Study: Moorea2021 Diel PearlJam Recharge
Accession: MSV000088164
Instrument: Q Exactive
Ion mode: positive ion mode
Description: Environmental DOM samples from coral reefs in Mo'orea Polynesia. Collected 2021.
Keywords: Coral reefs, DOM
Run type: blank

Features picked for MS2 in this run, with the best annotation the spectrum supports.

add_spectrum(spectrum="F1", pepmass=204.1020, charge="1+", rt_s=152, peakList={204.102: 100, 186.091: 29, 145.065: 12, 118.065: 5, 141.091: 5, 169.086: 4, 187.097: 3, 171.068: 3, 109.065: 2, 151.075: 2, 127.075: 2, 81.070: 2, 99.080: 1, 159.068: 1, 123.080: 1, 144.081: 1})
Ion C12H14NO2+, likely [M+H]+ of C12H13NO2; structure open. Confidence 0.71.
Peaks: 81.070 C6H9+; 99.080 C6H11O+; 109.065 C7H9O+ loss of C5H5NO; 118.065 C8H8N+ loss of C4H6O2; 127.075 C7H11O2+ loss of C5H3N; 145.065 C10H9O+ loss of C2H5NO; 151.075 C9H11O2+ loss of C3H3N; 186.091 C12H12NO+ loss of H2O; 204.102 C12H14NO2+ (precursor)
Chance of each structure for C12H13NO2 [M+H]+: 3-[(phenylamino)methylidene]pentane-2,4-dione, CC(=O)C(=CNc1ccccc1)C(C)=O (0.24); not listed (0.76)

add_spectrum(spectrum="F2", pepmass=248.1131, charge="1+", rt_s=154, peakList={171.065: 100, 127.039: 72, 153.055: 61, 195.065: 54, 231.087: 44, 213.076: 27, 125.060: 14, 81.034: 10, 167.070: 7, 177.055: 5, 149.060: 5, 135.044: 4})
Ion C10H18NO6+, likely [M+NH4]+ of C10H14O6; structure open. Confidence 1.00.
Peaks: 81.034 C5H5O+; 125.060 C7H9O2+; 127.039 C6H7O3+; 149.060 C9H9O2+ loss of CH9NO4; 153.055 C8H9O3+ loss of C2H9NO3; 167.070 C9H11O3+ loss of CH7NO3; 171.065 C8H11O4+ loss of C2H7NO2; 177.055 C10H9O3+ loss of H9NO3; 195.065 C10H11O4+ loss of 2 H2O + NH3; 213.076 C10H13O5+ loss of H2O + NH3; 231.087 C10H15O6+ loss of NH3

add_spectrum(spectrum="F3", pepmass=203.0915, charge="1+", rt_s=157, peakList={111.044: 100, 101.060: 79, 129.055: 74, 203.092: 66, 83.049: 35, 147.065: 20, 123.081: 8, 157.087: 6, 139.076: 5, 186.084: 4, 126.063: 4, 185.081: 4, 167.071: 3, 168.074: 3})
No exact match. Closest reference: adipic acid, O=C(O)CCCCC(=O)O ([M+H]+ 147.0652), shifted by +56.0262 (+C3H4O). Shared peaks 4, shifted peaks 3. That gives C9H14O5 ([M+H]+). The formula is firmer than the structure.
Peaks: 83.049 C5H7O+; 101.060 C5H9O2+; 111.044 C6H7O2+ loss of C3H8O3; 129.055 C6H9O3+ loss of C3H6O2; 139.076 C8H11O2+ loss of CH2O2 + H2O; 147.065 C6H11O4+ loss of C3H4O; 157.087 C8H13O3+ loss of CH2O2; 167.071 C9H11O3+ loss of 2 H2O; 185.081 C9H13O4+ loss of H2O; 203.092 C9H15O5+ (precursor)

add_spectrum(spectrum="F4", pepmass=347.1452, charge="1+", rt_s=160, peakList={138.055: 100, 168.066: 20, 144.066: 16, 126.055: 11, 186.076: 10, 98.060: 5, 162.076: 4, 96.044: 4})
Composition C14H23N2O8+; not identified further. Class: Organooxygen compounds. Confidence 0.99.
Peaks: 98.060 C5H8NO+; 126.055 C6H8NO2+; 138.055 C7H8NO2+; 144.066 C6H10NO3+; 168.066 C8H10NO3+; 186.076 C8H12NO4+

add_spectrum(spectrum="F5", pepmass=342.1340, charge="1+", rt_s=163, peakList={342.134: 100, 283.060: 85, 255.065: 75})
Composition C19H20NO5+; not identified further. Confidence 0.96.
Peaks: 255.065 C15H11O4+ loss of C4H9NO; 283.060 C16H11O5+ loss of C3H9N; 342.134 C19H20NO5+ (precursor)

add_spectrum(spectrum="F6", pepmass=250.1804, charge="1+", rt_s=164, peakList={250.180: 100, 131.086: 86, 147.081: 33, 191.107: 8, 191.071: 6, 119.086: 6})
Composition C15H24NO2+; not identified further. Confidence 0.98.
Peaks: 119.086 C9H11+; 131.086 C10H11+; 147.081 C10H11O+; 191.107 C12H15O2+ loss of C3H9N; 250.180 C15H24NO2+ (precursor)

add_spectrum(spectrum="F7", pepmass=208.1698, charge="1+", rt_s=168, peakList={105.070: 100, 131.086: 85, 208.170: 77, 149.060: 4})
Composition C13H22NO+; not identified further. Class: Benzene and substituted derivatives. Confidence 0.99.
Peaks: 105.070 C8H9+; 131.086 C10H11+ loss of C3H11NO; 208.170 C13H22NO+ (precursor)

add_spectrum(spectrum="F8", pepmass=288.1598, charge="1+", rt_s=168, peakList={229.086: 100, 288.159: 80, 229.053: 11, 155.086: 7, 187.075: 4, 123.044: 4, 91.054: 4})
Composition C17H22NO3+; not identified further. Confidence 0.96.
Peaks: 155.086 C12H11+; 229.086 C14H13O3+ loss of C3H9N; 288.159 C17H22NO3+ (precursor)

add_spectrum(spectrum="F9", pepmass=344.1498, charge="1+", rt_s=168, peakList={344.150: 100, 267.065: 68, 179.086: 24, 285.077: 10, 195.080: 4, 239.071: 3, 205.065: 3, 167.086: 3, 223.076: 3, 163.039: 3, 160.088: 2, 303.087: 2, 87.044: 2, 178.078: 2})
Composition C19H22NO5+; not identified further. Confidence 0.99.
Peaks: 163.039 C9H7O3+; 167.086 C13H11+; 179.086 C14H11+; 195.080 C14H11O+; 223.076 C15H11O2+; 239.071 C15H11O3+; 267.065 C16H11O4+ loss of C3H11NO; 285.077 C16H13O5+ loss of C3H9N; 344.150 C19H22NO5+ (precursor)

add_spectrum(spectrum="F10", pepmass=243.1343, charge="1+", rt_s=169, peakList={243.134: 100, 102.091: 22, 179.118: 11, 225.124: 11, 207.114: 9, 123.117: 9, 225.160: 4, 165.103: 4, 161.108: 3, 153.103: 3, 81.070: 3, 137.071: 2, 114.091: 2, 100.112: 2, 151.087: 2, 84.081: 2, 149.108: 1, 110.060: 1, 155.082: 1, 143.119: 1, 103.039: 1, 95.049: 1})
Ion C11H19N2O4+, likely [M+H]+ of C11H18N2O4; structure open. Confidence 0.88.
Peaks: 81.070 C6H9+; 84.081 C5H10N+; 95.049 C6H7O+; 100.112 C6H14N+; 102.091 C5H12NO+; 103.039 C4H7O3+; 110.060 C6H8NO+; 114.091 C6H12NO+; 123.117 C9H15+; 137.071 C7H9N2O+; 143.119 C7H15N2O+; 149.108 C9H13N2+ loss of C2H6O4; 151.087 C8H11N2O+ loss of C3H8O3; 153.103 C8H13N2O+ loss of C3H6O3; 155.082 C7H11N2O2+ loss of C4H8O2; 161.108 C10H13N2+ loss of CH6O4; 165.103 C9H13N2O+ loss of C2H6O3; 179.118 C10H15N2O+ loss of CH2O2 + H2O; 207.114 C11H15N2O2+ loss of 2 H2O; 225.124 C11H17N2O3+ loss of H2O; 243.134 C11H19N2O4+ (precursor)
Chance of each structure for C11H18N2O4 [M+H]+: OC1CC2OC(N3CCCC3)=NC2C(O)C1O (0.07); Bicycloamid, CCCC1C(O)=NC2CCC(O)=NC2(O)C1O (0.04); CCCc1cn2c(n1)C(O)C(O)C(O)C2CO (0.03); not listed (0.86)

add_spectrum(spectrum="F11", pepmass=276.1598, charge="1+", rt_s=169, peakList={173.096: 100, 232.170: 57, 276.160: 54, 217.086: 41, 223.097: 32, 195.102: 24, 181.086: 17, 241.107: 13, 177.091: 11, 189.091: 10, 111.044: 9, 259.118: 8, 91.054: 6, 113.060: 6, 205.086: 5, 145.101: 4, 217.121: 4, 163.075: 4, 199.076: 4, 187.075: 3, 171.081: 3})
Composition C16H22NO3+; not identified further. Confidence 0.97.
Peaks: 91.054 C7H7+; 111.044 C6H7O2+; 113.060 C6H9O2+; 145.101 C11H13+; 173.096 C12H13O+; 177.091 C11H13O2+ loss of C5H9NO; 181.086 C10H13O3+ loss of C6H9N; 189.091 C12H13O2+ loss of C4H9NO; 195.102 C11H15O3+ loss of C5H7N; 205.086 C12H13O3+ loss of C4H9N; 217.086 C13H13O3+ loss of C3H9N; 232.170 C15H22NO+ loss of CO2; 276.160 C16H22NO3+ (precursor)

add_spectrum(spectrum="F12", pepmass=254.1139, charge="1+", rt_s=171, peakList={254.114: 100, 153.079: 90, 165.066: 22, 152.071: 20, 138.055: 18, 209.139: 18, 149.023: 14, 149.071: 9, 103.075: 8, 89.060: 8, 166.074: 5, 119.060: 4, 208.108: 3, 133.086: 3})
Composition C11H16N3O4+; not identified further. Class: Pyridines and derivatives. Confidence 0.96.
Peaks: 89.060 C4H9O2+; 103.075 C5H11O2+; 119.060 C7H7N2+; 138.055 C7H8NO2+; 149.023 C8H5O3+; 149.071 C8H9N2O+; 152.071 C8H10NO2+; 153.079 C8H11NO2+•; 165.066 C8H9N2O2+ loss of C3H7NO2; 254.114 C11H16N3O4+ (precursor)
